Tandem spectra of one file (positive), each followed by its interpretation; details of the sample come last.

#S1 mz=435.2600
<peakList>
<ion mz="84.081" intensity="5" assignment="C5H10N+"/>
<ion mz="99.092" intensity="5" assignment="C5H11N2+"/>
<ion mz="100.076" intensity="36" assignment="C5H10NO+"/>
<ion mz="112.112" intensity="38" assignment="C7H14N+"/>
<ion mz="119.049" intensity="6" assignment="C8H7O+"/>
<ion mz="129.139" intensity="48" assignment="C7H17N2+"/>
<ion mz="147.044" intensity="75" assignment="C9H7O2+"/>
<ion mz="171.149" intensity="37" assignment="C9H19N2O+"/>
<ion mz="204.102" intensity="16" assignment="C12H14NO2+"/>
<ion mz="218.118" intensity="4"/>
<ion mz="245.233" intensity="18" assignment="C12H29N4O+"/>
<ion mz="275.175" intensity="8" assignment="C16H23N2O2+"/>
<ion mz="317.186" intensity="8" assignment="C18H25N2O3+"/>
<ion mz="349.260" intensity="4" assignment="C19H33N4O2+"/>
<ion mz="374.243" intensity="4"/>
<ion mz="391.271" intensity="100" assignment="C21H35N4O3+"/>
<ion mz="435.260" intensity="6" assignment="C22H35N4O5+ (precursor)"/>
</peakList>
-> Ion C22H35N4O5+, likely [M+H]+ of C22H34N4O5; structure open. Class: Cinnamic acids and derivatives. tR 1.3 min.
Chance of each structure for C22H34N4O5 [M+H]+: 0.09 NCCCN(CCCCNCCCNC(=O)CC(=O)O)C(=O)C=Cc1ccc(O)cc1 (in silico); 0.05 O=C(O)CC(=O)NCCCNCCCCNCCCNC(=O)C=Cc1ccc(O)cc1 (in silico); 0.86 something else

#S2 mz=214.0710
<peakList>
<ion mz="95.049" intensity="8" assignment="C6H7O+"/>
<ion mz="108.044" intensity="4"/>
<ion mz="122.060" intensity="18" assignment="C7H8NO+"/>
<ion mz="123.044" intensity="30" assignment="C7H7O2+"/>
<ion mz="123.068" intensity="3"/>
<ion mz="124.039" intensity="3"/>
<ion mz="139.063" intensity="46" assignment="C7H9NO2+•"/>
<ion mz="140.071" intensity="100" assignment="C7H10NO2+"/>
<ion mz="141.054" intensity="2"/>
<ion mz="150.055" intensity="23" assignment="C8H8NO2+"/>
<ion mz="168.066" intensity="17" assignment="C8H10NO3+"/>
<ion mz="178.050" intensity="42" assignment="C9H8NO3+"/>
<ion mz="196.060" intensity="43" assignment="C9H10NO4+"/>
</peakList>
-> Ion C9H12NO5+, likely [M+H]+ of C9H11NO5; structure open. tR 1.4 min.

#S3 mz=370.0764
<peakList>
<ion mz="85.029" intensity="9" assignment="C4H5O2+"/>
<ion mz="95.013" intensity="9" assignment="C5H3O2+"/>
<ion mz="103.039" intensity="7" assignment="C4H7O3+"/>
<ion mz="110.060" intensity="22" assignment="C6H8NO+"/>
<ion mz="127.039" intensity="9" assignment="C6H7O3+"/>
<ion mz="138.055" intensity="62" assignment="C7H8NO2+"/>
<ion mz="140.071" intensity="11" assignment="C7H10NO2+"/>
<ion mz="141.018" intensity="13" assignment="C6H5O4+"/>
<ion mz="157.013" intensity="10" assignment="C6H5O5+"/>
<ion mz="160.039" intensity="9" assignment="C9H6NO2+"/>
<ion mz="166.050" intensity="100" assignment="C8H8NO3+"/>
<ion mz="178.050" intensity="31" assignment="C9H8NO3+"/>
<ion mz="205.037" intensity="7"/>
<ion mz="206.045" intensity="16" assignment="C10H8NO4+"/>
<ion mz="234.040" intensity="29" assignment="C11H8NO5+"/>
<ion mz="264.051" intensity="9" assignment="C12H10NO6+"/>
<ion mz="324.071" intensity="8" assignment="C14H14NO8+"/>
<ion mz="352.067" intensity="80" assignment="C15H14NO9+"/>
</peakList>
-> Composition C15H16NO10+; not identified further. tR 1.3 min.

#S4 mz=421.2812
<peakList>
<ion mz="84.081" intensity="4" assignment="C5H10N+"/>
<ion mz="112.076" intensity="2"/>
<ion mz="112.112" intensity="25" assignment="C7H14N+"/>
<ion mz="119.049" intensity="1"/>
<ion mz="129.102" intensity="1"/>
<ion mz="129.139" intensity="34" assignment="C7H17N2+"/>
<ion mz="130.086" intensity="24" assignment="C6H12NO2+"/>
<ion mz="147.044" intensity="40" assignment="C9H7O2+"/>
<ion mz="183.150" intensity="1"/>
<ion mz="201.160" intensity="27" assignment="C10H21N2O2+"/>
<ion mz="204.102" intensity="10" assignment="C12H14NO2+"/>
<ion mz="218.118" intensity="3" assignment="C13H16NO2+"/>
<ion mz="275.176" intensity="6" assignment="C16H23N2O2+"/>
<ion mz="275.244" intensity="10" assignment="C13H31N4O2+"/>
<ion mz="347.196" intensity="6" assignment="C19H27N2O4+"/>
<ion mz="404.256" intensity="3" assignment="C22H34N3O4+"/>
<ion mz="421.281" intensity="100" assignment="C22H37N4O4+ (precursor)"/>
</peakList>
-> Ion C22H37N4O4+, likely [M+H]+ of C22H36N4O4; structure open. tR 1.3 min.

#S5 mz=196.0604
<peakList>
<ion mz="80.050" intensity="2"/>
<ion mz="95.049" intensity="16" assignment="C6H7O+"/>
<ion mz="108.044" intensity="6" assignment="C6H6NO+"/>
<ion mz="122.060" intensity="29" assignment="C7H8NO+"/>
<ion mz="123.044" intensity="44" assignment="C7H7O2+"/>
<ion mz="123.068" intensity="3"/>
<ion mz="124.039" intensity="6" assignment="C6H6NO2+"/>
<ion mz="135.031" intensity="2"/>
<ion mz="137.047" intensity="2"/>
<ion mz="139.063" intensity="64" assignment="C7H9NO2+•"/>
<ion mz="140.071" intensity="100" assignment="C7H10NO2+"/>
<ion mz="141.055" intensity="5" assignment="C7H9O3+"/>
<ion mz="150.055" intensity="47" assignment="C8H8NO2+"/>
<ion mz="168.066" intensity="11" assignment="C8H10NO3+"/>
<ion mz="178.050" intensity="49" assignment="C9H8NO3+"/>
<ion mz="196.061" intensity="19" assignment="C9H10NO4+ (precursor)"/>
</peakList>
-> Composition C9H10NO4+; not identified further. tR 1.5 min.

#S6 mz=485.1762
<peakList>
<ion mz="75.044" intensity="8" assignment="C3H7O2+"/>
<ion mz="138.055" intensity="7" assignment="C7H8NO2+"/>
<ion mz="152.071" intensity="14" assignment="C8H10NO2+"/>
<ion mz="154.050" intensity="10" assignment="C7H8NO3+"/>
<ion mz="166.050" intensity="9" assignment="C8H8NO3+"/>
<ion mz="188.056" intensity="34" assignment="C7H10NO5+"/>
<ion mz="208.061" intensity="10" assignment="C10H10NO4+"/>
<ion mz="226.071" intensity="7" assignment="C10H12NO5+"/>
<ion mz="228.087" intensity="55" assignment="C10H14NO5+"/>
<ion mz="240.087" intensity="26" assignment="C11H14NO5+"/>
<ion mz="280.118" intensity="36" assignment="C14H18NO5+"/>
<ion mz="292.117" intensity="9" assignment="C15H18NO5+"/>
<ion mz="377.135" intensity="7" assignment="C18H21N2O7+"/>
<ion mz="421.123" intensity="12" assignment="C19H21N2O9+"/>
<ion mz="435.139" intensity="28" assignment="C20H23N2O9+"/>
<ion mz="453.151" intensity="17" assignment="C20H25N2O10+"/>
<ion mz="467.166" intensity="83" assignment="C21H27N2O10+"/>
<ion mz="485.177" intensity="100" assignment="C21H29N2O11+ (precursor)"/>
</peakList>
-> Ion C21H29N2O11+; neutral C21H28N2O11, RDBE 9; structure open. tR 1.4 min.

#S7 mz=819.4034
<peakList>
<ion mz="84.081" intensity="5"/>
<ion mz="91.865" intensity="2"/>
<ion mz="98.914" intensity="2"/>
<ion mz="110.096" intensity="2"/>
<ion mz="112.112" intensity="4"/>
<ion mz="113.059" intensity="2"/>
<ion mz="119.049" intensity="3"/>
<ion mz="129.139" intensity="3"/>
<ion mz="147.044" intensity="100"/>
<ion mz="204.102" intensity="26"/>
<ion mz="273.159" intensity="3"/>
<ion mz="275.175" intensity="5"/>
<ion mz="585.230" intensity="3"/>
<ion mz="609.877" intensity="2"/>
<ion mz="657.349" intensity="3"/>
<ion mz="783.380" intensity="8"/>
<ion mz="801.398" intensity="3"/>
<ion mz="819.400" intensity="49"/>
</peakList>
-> No confident match or formula. tR 1.7 min.

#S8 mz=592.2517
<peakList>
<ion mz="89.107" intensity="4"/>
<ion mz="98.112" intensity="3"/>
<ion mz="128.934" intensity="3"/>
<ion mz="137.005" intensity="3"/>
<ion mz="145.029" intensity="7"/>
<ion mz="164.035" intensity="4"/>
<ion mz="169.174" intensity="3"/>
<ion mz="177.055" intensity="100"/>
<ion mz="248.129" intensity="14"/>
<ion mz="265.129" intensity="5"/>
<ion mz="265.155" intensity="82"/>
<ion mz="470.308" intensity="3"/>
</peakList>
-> Not annotated. tR 1.7 min.

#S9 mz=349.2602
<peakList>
<ion mz="84.081" intensity="17"/>
<ion mz="98.096" intensity="11"/>
<ion mz="100.076" intensity="13"/>
<ion mz="107.049" intensity="2"/>
<ion mz="112.112" intensity="83" assignment="C7H14N+"/>
<ion mz="129.139" intensity="98" assignment="C7H17N2+"/>
<ion mz="147.044" intensity="32" assignment="C9H7O2+"/>
<ion mz="155.118" intensity="16"/>
<ion mz="169.134" intensity="11"/>
<ion mz="171.149" intensity="8"/>
<ion mz="203.118" intensity="2" assignment="C12H15N2O+"/>
<ion mz="204.102" intensity="72" assignment="C12H14NO2+"/>
<ion mz="214.192" intensity="5"/>
<ion mz="229.202" intensity="3"/>
<ion mz="233.165" intensity="2"/>
<ion mz="275.175" intensity="53" assignment="C16H23N2O2+"/>
<ion mz="331.250" intensity="3" assignment="C19H31N4O+"/>
<ion mz="349.260" intensity="100" assignment="C19H33N4O2+ (precursor)"/>
</peakList>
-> Level 3: related to the [M+H]+ ion of a known compound, CCc1ccc(C(=O)NCCCNCCCCNCCCN)cc1, with +O -H2 (+13.9793 Da). Likely C19H32N4O2, observed as [M+H]+. Most simply CH2 oxidized to a carbonyl, position undetermined. Treat the relationship as a lead only. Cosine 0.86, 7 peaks. tR 1.7 min.

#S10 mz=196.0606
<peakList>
<ion mz="80.050" intensity="2"/>
<ion mz="95.049" intensity="17" assignment="C6H7O+"/>
<ion mz="108.044" intensity="7" assignment="C6H6NO+"/>
<ion mz="122.060" intensity="30" assignment="C7H8NO+"/>
<ion mz="123.044" intensity="46" assignment="C7H7O2+"/>
<ion mz="124.039" intensity="6" assignment="C6H6NO2+"/>
<ion mz="135.032" intensity="2"/>
<ion mz="137.047" intensity="2"/>
<ion mz="139.063" intensity="64" assignment="C7H9NO2+•"/>
<ion mz="140.071" intensity="100" assignment="C7H10NO2+"/>
<ion mz="141.055" intensity="4"/>
<ion mz="150.055" intensity="45" assignment="C8H8NO2+"/>
<ion mz="168.066" intensity="9" assignment="C8H10NO3+"/>
<ion mz="178.050" intensity="49" assignment="C9H8NO3+"/>
<ion mz="196.060" intensity="19" assignment="C9H10NO4+ (precursor)"/>
</peakList>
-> Composition C9H10NO4+; not identified further. tR 1.5 min.

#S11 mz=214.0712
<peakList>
<ion mz="95.049" intensity="9" assignment="C6H7O+"/>
<ion mz="108.044" intensity="4" assignment="C6H6NO+"/>
<ion mz="122.060" intensity="18" assignment="C7H8NO+"/>
<ion mz="123.044" intensity="31" assignment="C7H7O2+"/>
<ion mz="123.068" intensity="2"/>
<ion mz="124.039" intensity="3"/>
<ion mz="139.063" intensity="47" assignment="C7H9NO2+•"/>
<ion mz="140.071" intensity="100" assignment="C7H10NO2+"/>
<ion mz="141.055" intensity="3"/>
<ion mz="150.055" intensity="24" assignment="C8H8NO2+"/>
<ion mz="168.066" intensity="17" assignment="C8H10NO3+"/>
<ion mz="178.050" intensity="43" assignment="C9H8NO3+"/>
<ion mz="196.061" intensity="44" assignment="C9H10NO4+"/>
</peakList>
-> Ion C9H12NO5+, likely [M+H]+ of C9H11NO5; structure open. tR 1.5 min.

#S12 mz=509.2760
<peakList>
<ion mz="84.081" intensity="7" assignment="C5H10N+"/>
<ion mz="110.096" intensity="2"/>
<ion mz="112.112" intensity="35" assignment="C7H14N+"/>
<ion mz="129.139" intensity="42" assignment="C7H17N2+"/>
<ion mz="155.118" intensity="4" assignment="C8H15N2O+"/>
<ion mz="265.049" intensity="2" assignment="C16H9O4+"/>
<ion mz="267.065" intensity="1"/>
<ion mz="281.080" intensity="2" assignment="C17H13O4+"/>
<ion mz="307.060" intensity="8" assignment="C18H11O5+"/>
<ion mz="363.134" intensity="2" assignment="C21H19N2O4+"/>
<ion mz="364.118" intensity="32" assignment="C21H18NO5+"/>
<ion mz="366.134" intensity="2" assignment="C21H20NO5+"/>
<ion mz="381.146" intensity="1"/>
<ion mz="421.176" intensity="2"/>
<ion mz="435.192" intensity="16" assignment="C25H27N2O5+"/>
<ion mz="452.218" intensity="2"/>
<ion mz="492.249" intensity="10" assignment="C28H34N3O5+"/>
<ion mz="509.276" intensity="100" assignment="C28H37N4O5+ (precursor)"/>
</peakList>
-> Ion C28H37N4O5+, likely [M+H]+ of C28H36N4O5; structure open. tR 1.5 min.

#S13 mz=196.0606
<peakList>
<ion mz="80.050" intensity="2"/>
<ion mz="95.049" intensity="18" assignment="C6H7O+"/>
<ion mz="108.045" intensity="7" assignment="C6H6NO+"/>
<ion mz="122.060" intensity="31" assignment="C7H8NO+"/>
<ion mz="123.044" intensity="48" assignment="C7H7O2+"/>
<ion mz="123.068" intensity="2"/>
<ion mz="124.039" intensity="6" assignment="C6H6NO2+"/>
<ion mz="135.032" intensity="3"/>
<ion mz="137.047" intensity="4"/>
<ion mz="139.063" intensity="68" assignment="C7H9NO2+•"/>
<ion mz="140.071" intensity="100" assignment="C7H10NO2+"/>
<ion mz="141.055" intensity="4" assignment="C7H9O3+"/>
<ion mz="150.055" intensity="51" assignment="C8H8NO2+"/>
<ion mz="168.066" intensity="11" assignment="C8H10NO3+"/>
<ion mz="178.050" intensity="54" assignment="C9H8NO3+"/>
<ion mz="181.037" intensity="3"/>
<ion mz="196.061" intensity="30" assignment="C9H10NO4+ (precursor)"/>
</peakList>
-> Composition C9H10NO4+; not identified further. tR 1.6 min.

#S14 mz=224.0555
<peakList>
<ion mz="123.044" intensity="7" assignment="C7H7O2+"/>
<ion mz="124.039" intensity="18" assignment="C6H6NO2+"/>
<ion mz="125.047" intensity="8"/>
<ion mz="137.047" intensity="15" assignment="C7H7NO2+•"/>
<ion mz="138.055" intensity="21" assignment="C7H8NO2+"/>
<ion mz="153.042" intensity="22" assignment="C7H7NO3+•"/>
<ion mz="153.055" intensity="6" assignment="C8H9O3+"/>
<ion mz="166.014" intensity="12" assignment="C7H4NO4+"/>
<ion mz="166.050" intensity="31" assignment="C8H8NO3+"/>
<ion mz="168.066" intensity="9" assignment="C8H10NO3+"/>
<ion mz="179.058" intensity="19" assignment="C9H9NO3+•"/>
<ion mz="180.029" intensity="8" assignment="C8H6NO4+"/>
<ion mz="181.037" intensity="21" assignment="C8H7NO4+•"/>
<ion mz="184.024" intensity="6" assignment="C7H6NO5+"/>
<ion mz="194.009" intensity="42"/>
<ion mz="196.061" intensity="100" assignment="C9H10NO4+"/>
<ion mz="209.032" intensity="66" assignment="C9H7NO5+•"/>
<ion mz="224.056" intensity="73" assignment="C10H10NO5+ (precursor)"/>
</peakList>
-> Best ion formula, uncertain: C10H10NO5+. tR 1.8 min.

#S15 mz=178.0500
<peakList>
<ion mz="79.055" intensity="2"/>
<ion mz="95.049" intensity="11" assignment="C6H7O+"/>
<ion mz="119.049" intensity="6" assignment="C8H7O+"/>
<ion mz="122.060" intensity="12" assignment="C7H8NO+"/>
<ion mz="134.060" intensity="4"/>
<ion mz="135.032" intensity="9"/>
<ion mz="141.055" intensity="3"/>
<ion mz="150.055" intensity="100" assignment="C8H8NO2+"/>
<ion mz="178.050" intensity="37" assignment="C9H8NO3+ (precursor)"/>
</peakList>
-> Composition C9H8NO3+; not identified further. tR 1.6 min.

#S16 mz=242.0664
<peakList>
<ion mz="110.036" intensity="4"/>
<ion mz="123.044" intensity="5" assignment="C7H7O2+"/>
<ion mz="125.060" intensity="5" assignment="C7H9O2+"/>
<ion mz="136.039" intensity="4"/>
<ion mz="137.047" intensity="17" assignment="C7H7NO2+•"/>
<ion mz="138.055" intensity="5" assignment="C7H8NO2+"/>
<ion mz="153.042" intensity="7"/>
<ion mz="153.055" intensity="9" assignment="C8H9O3+"/>
<ion mz="164.034" intensity="3"/>
<ion mz="166.014" intensity="6" assignment="C7H4NO4+"/>
<ion mz="166.050" intensity="15" assignment="C8H8NO3+"/>
<ion mz="168.066" intensity="4"/>
<ion mz="179.058" intensity="8"/>
<ion mz="181.037" intensity="21" assignment="C8H7NO4+•"/>
<ion mz="194.008" intensity="10"/>
<ion mz="196.061" intensity="64" assignment="C9H10NO4+"/>
<ion mz="209.032" intensity="30" assignment="C9H7NO5+•"/>
<ion mz="224.056" intensity="100" assignment="C10H10NO5+"/>
</peakList>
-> Composition C10H12NO6+; not identified further. tR 1.8 min.

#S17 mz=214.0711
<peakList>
<ion mz="95.049" intensity="8" assignment="C6H7O+"/>
<ion mz="108.044" intensity="4" assignment="C6H6NO+"/>
<ion mz="122.060" intensity="18" assignment="C7H8NO+"/>
<ion mz="123.044" intensity="30" assignment="C7H7O2+"/>
<ion mz="123.068" intensity="2"/>
<ion mz="124.039" intensity="3"/>
<ion mz="139.063" intensity="45" assignment="C7H9NO2+•"/>
<ion mz="140.071" intensity="100" assignment="C7H10NO2+"/>
<ion mz="141.055" intensity="2"/>
<ion mz="150.055" intensity="23" assignment="C8H8NO2+"/>
<ion mz="168.066" intensity="17" assignment="C8H10NO3+"/>
<ion mz="178.050" intensity="43" assignment="C9H8NO3+"/>
<ion mz="196.061" intensity="44" assignment="C9H10NO4+"/>
</peakList>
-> Ion C9H12NO5+, likely [M+H]+ of C9H11NO5; structure open. tR 1.7 min.

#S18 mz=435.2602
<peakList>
<ion mz="84.081" intensity="5" assignment="C5H10N+"/>
<ion mz="99.092" intensity="5" assignment="C5H11N2+"/>
<ion mz="100.076" intensity="34" assignment="C5H10NO+"/>
<ion mz="112.112" intensity="35" assignment="C7H14N+"/>
<ion mz="119.049" intensity="4" assignment="C8H7O+"/>
<ion mz="129.139" intensity="48" assignment="C7H17N2+"/>
<ion mz="147.044" intensity="71" assignment="C9H7O2+"/>
<ion mz="171.149" intensity="36" assignment="C9H19N2O+"/>
<ion mz="204.102" intensity="15" assignment="C12H14NO2+"/>
<ion mz="218.118" intensity="4" assignment="C13H16NO2+"/>
<ion mz="245.234" intensity="15" assignment="C12H29N4O+"/>
<ion mz="275.175" intensity="9" assignment="C16H23N2O2+"/>
<ion mz="317.186" intensity="8" assignment="C18H25N2O3+"/>
<ion mz="349.260" intensity="4"/>
<ion mz="374.244" intensity="4" assignment="C21H32N3O3+"/>
<ion mz="391.271" intensity="100" assignment="C21H35N4O3+"/>
<ion mz="435.261" intensity="5" assignment="C22H35N4O5+ (precursor)"/>
</peakList>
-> Ion C22H35N4O5+, likely [M+H]+ of C22H34N4O5; structure open. Class: Cinnamic acids and derivatives. tR 1.5 min.
Chance of each structure for C22H34N4O5 [M+H]+: 0.09 NCCCN(CCCCNCCCNC(=O)CC(=O)O)C(=O)C=Cc1ccc(O)cc1 (in silico); 0.05 O=C(O)CC(=O)NCCCNCCCCNCCCNC(=O)C=Cc1ccc(O)cc1 (in silico); 0.86 something else

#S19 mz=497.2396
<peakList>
<ion mz="82.065" intensity="16" assignment="C5H8N+"/>
<ion mz="152.071" intensity="25" assignment="C8H10NO2+"/>
<ion mz="190.086" intensity="5" assignment="C11H12NO2+"/>
<ion mz="192.102" intensity="10" assignment="C11H14NO2+"/>
<ion mz="204.101" intensity="3"/>
<ion mz="221.129" intensity="29" assignment="C12H17N2O2+"/>
<ion mz="249.123" intensity="100" assignment="C13H17N2O3+"/>
</peakList>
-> Composition C26H33N4O6+; not identified further. tR 1.3 min.

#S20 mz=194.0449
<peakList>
<ion mz="95.049" intensity="12" assignment="C6H7O+"/>
<ion mz="110.060" intensity="12" assignment="C6H8NO+"/>
<ion mz="122.060" intensity="8" assignment="C7H8NO+"/>
<ion mz="123.044" intensity="9" assignment="C7H7O2+"/>
<ion mz="135.044" intensity="3"/>
<ion mz="138.055" intensity="11" assignment="C7H8NO2+"/>
<ion mz="151.027" intensity="6"/>
<ion mz="166.050" intensity="100" assignment="C8H8NO3+"/>
<ion mz="194.045" intensity="39" assignment="C9H8NO4+ (precursor)"/>
</peakList>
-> Composition C9H8NO4+; not identified further. May be an in-source fragment. tR 1.8 min.

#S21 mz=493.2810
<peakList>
<ion mz="84.081" intensity="5" assignment="C5H10N+"/>
<ion mz="98.096" intensity="3" assignment="C6H12N+"/>
<ion mz="112.112" intensity="8" assignment="C7H14N+"/>
<ion mz="119.049" intensity="4" assignment="C8H7O+"/>
<ion mz="129.138" intensity="4" assignment="C7H17N2+"/>
<ion mz="155.118" intensity="20" assignment="C8H15N2O+"/>
<ion mz="229.203" intensity="7" assignment="C11H25N4O+"/>
<ion mz="251.071" intensity="4" assignment="C16H11O3+"/>
<ion mz="265.086" intensity="14" assignment="C17H13O3+"/>
<ion mz="291.064" intensity="5" assignment="C18H11O4+"/>
<ion mz="322.144" intensity="9" assignment="C20H20NO3+"/>
<ion mz="347.141" intensity="3" assignment="C21H19N2O3+"/>
<ion mz="348.123" intensity="21" assignment="C21H18NO4+"/>
<ion mz="405.180" intensity="8" assignment="C24H25N2O4+"/>
<ion mz="422.208" intensity="7" assignment="C24H28N3O4+"/>
<ion mz="475.270" intensity="3" assignment="C28H35N4O3+"/>
<ion mz="476.255" intensity="17" assignment="C28H34N3O4+"/>
<ion mz="493.281" intensity="100" assignment="C28H37N4O4+ (precursor)"/>
</peakList>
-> Ion C28H37N4O4+, likely [M+H]+ of C28H36N4O4; structure open. tR 1.7 min.

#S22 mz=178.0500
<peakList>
<ion mz="95.049" intensity="9" assignment="C6H7O+"/>
<ion mz="119.049" intensity="4"/>
<ion mz="122.060" intensity="12" assignment="C7H8NO+"/>
<ion mz="135.032" intensity="8"/>
<ion mz="141.055" intensity="3"/>
<ion mz="150.055" intensity="100" assignment="C8H8NO2+"/>
<ion mz="178.050" intensity="58" assignment="C9H8NO3+ (precursor)"/>
</peakList>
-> Composition C9H8NO3+; not identified further. tR 1.5 min.

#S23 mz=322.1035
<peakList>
<ion mz="84.045" intensity="28" assignment="C4H6NO+"/>
<ion mz="85.028" intensity="10" assignment="C4H5O2+"/>
<ion mz="101.071" intensity="4"/>
<ion mz="102.055" intensity="8" assignment="C4H8NO2+"/>
<ion mz="112.039" intensity="2"/>
<ion mz="129.066" intensity="6" assignment="C5H9N2O2+"/>
<ion mz="130.050" intensity="100" assignment="C5H8NO3+"/>
<ion mz="138.055" intensity="2"/>
<ion mz="150.055" intensity="3"/>
<ion mz="157.061" intensity="2"/>
<ion mz="166.050" intensity="9" assignment="C8H8NO3+"/>
<ion mz="193.061" intensity="33" assignment="C9H9N2O3+"/>
<ion mz="277.082" intensity="3"/>
<ion mz="322.103" intensity="13" assignment="C14H16N3O6+ (precursor)"/>
</peakList>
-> Composition C14H16N3O6+; not identified further. Class: Carboxylic acids and derivatives. tR 1.3 min.

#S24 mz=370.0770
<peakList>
<ion mz="85.029" intensity="2"/>
<ion mz="87.008" intensity="9" assignment="C3H3O3+"/>
<ion mz="95.013" intensity="11" assignment="C5H3O2+"/>
<ion mz="97.028" intensity="3"/>
<ion mz="110.060" intensity="26" assignment="C6H8NO+"/>
<ion mz="122.060" intensity="2"/>
<ion mz="123.044" intensity="4"/>
<ion mz="138.055" intensity="100" assignment="C7H8NO2+"/>
<ion mz="139.063" intensity="5"/>
<ion mz="140.071" intensity="7" assignment="C7H10NO2+"/>
<ion mz="141.018" intensity="8" assignment="C6H5O4+"/>
<ion mz="157.013" intensity="5" assignment="C6H5O5+"/>
<ion mz="159.029" intensity="4"/>
<ion mz="166.050" intensity="87" assignment="C8H8NO3+"/>
<ion mz="175.024" intensity="3"/>
<ion mz="178.050" intensity="17" assignment="C9H8NO3+"/>
<ion mz="194.045" intensity="4"/>
<ion mz="196.060" intensity="2"/>
</peakList>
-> Composition C15H16NO10+; not identified further. tR 1.7 min.

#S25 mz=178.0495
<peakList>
<ion mz="95.049" intensity="8" assignment="C6H7O+"/>
<ion mz="122.060" intensity="10" assignment="C7H8NO+"/>
<ion mz="135.031" intensity="9"/>
<ion mz="141.055" intensity="3"/>
<ion mz="146.032" intensity="3"/>
<ion mz="150.055" intensity="100" assignment="C8H8NO2+"/>
<ion mz="178.050" intensity="33" assignment="C9H8NO3+ (precursor)"/>
</peakList>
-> Composition C9H8NO3+; not identified further. May be an in-source fragment. tR 1.8 min.

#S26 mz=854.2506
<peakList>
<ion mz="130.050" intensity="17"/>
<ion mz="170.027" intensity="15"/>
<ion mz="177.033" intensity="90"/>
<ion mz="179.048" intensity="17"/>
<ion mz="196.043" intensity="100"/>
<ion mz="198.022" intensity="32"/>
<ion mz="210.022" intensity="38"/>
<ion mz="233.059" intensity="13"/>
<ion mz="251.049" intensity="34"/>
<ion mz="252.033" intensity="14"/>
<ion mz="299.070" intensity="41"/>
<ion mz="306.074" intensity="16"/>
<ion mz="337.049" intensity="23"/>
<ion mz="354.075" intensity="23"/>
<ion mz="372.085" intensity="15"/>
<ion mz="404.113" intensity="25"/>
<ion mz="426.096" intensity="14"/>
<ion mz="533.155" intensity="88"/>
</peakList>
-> Unknown. tR 1.4 min.

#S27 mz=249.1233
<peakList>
<ion mz="82.065" intensity="49" assignment="C5H8N+"/>
<ion mz="125.060" intensity="3"/>
<ion mz="150.055" intensity="4" assignment="C8H8NO2+"/>
<ion mz="152.071" intensity="100" assignment="C8H10NO2+"/>
<ion mz="190.086" intensity="19" assignment="C11H12NO2+"/>
<ion mz="192.102" intensity="54" assignment="C11H14NO2+"/>
<ion mz="204.102" intensity="13" assignment="C12H14NO2+"/>
<ion mz="221.129" intensity="64" assignment="C12H17N2O2+"/>
<ion mz="249.123" intensity="95" assignment="C13H17N2O3+ (precursor)"/>
</peakList>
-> Composition C13H17N2O3+; not identified further. tR 1.4 min.

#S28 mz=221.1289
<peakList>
<ion mz="82.065" intensity="45" assignment="C5H8N+"/>
<ion mz="87.044" intensity="2"/>
<ion mz="125.060" intensity="6" assignment="C7H9O2+"/>
<ion mz="150.055" intensity="7" assignment="C8H8NO2+"/>
<ion mz="152.071" intensity="100" assignment="C8H10NO2+"/>
<ion mz="171.126" intensity="3"/>
<ion mz="190.086" intensity="25" assignment="C11H12NO2+"/>
<ion mz="192.102" intensity="76" assignment="C11H14NO2+"/>
<ion mz="204.102" intensity="18" assignment="C12H14NO2+"/>
<ion mz="221.129" intensity="33" assignment="C12H17N2O2+ (precursor)"/>
</peakList>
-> Composition C12H17N2O2+; not identified further. tR 1.3 min.

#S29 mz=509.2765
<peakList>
<ion mz="84.081" intensity="7" assignment="C5H10N+"/>
<ion mz="112.112" intensity="34" assignment="C7H14N+"/>
<ion mz="129.139" intensity="33" assignment="C7H17N2+"/>
<ion mz="140.068" intensity="18" assignment="C5H8N4O+•"/>
<ion mz="155.118" intensity="3" assignment="C8H15N2O+"/>
<ion mz="265.049" intensity="3" assignment="C16H9O4+"/>
<ion mz="281.081" intensity="3" assignment="C17H13O4+"/>
<ion mz="307.059" intensity="8"/>
<ion mz="363.135" intensity="1"/>
<ion mz="364.118" intensity="32" assignment="C21H18NO5+"/>
<ion mz="366.133" intensity="1"/>
<ion mz="421.175" intensity="1"/>
<ion mz="435.192" intensity="15" assignment="C25H27N2O5+"/>
<ion mz="492.248" intensity="10" assignment="C28H34N3O5+"/>
<ion mz="509.276" intensity="100" assignment="C28H37N4O5+ (precursor)"/>
</peakList>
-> Ion C28H37N4O5+, likely [M+H]+ of C28H36N4O5; structure open. tR 1.6 min.

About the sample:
Source: Zea mays, Bacillus subtilis
MS platform: Q-Exactive
Study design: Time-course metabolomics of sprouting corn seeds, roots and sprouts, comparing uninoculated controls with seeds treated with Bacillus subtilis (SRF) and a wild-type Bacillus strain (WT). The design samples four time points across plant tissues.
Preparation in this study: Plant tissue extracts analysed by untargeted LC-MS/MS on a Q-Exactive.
Sample metadata: time: time point T4; material: sprout
Project: Corn Time Laps II
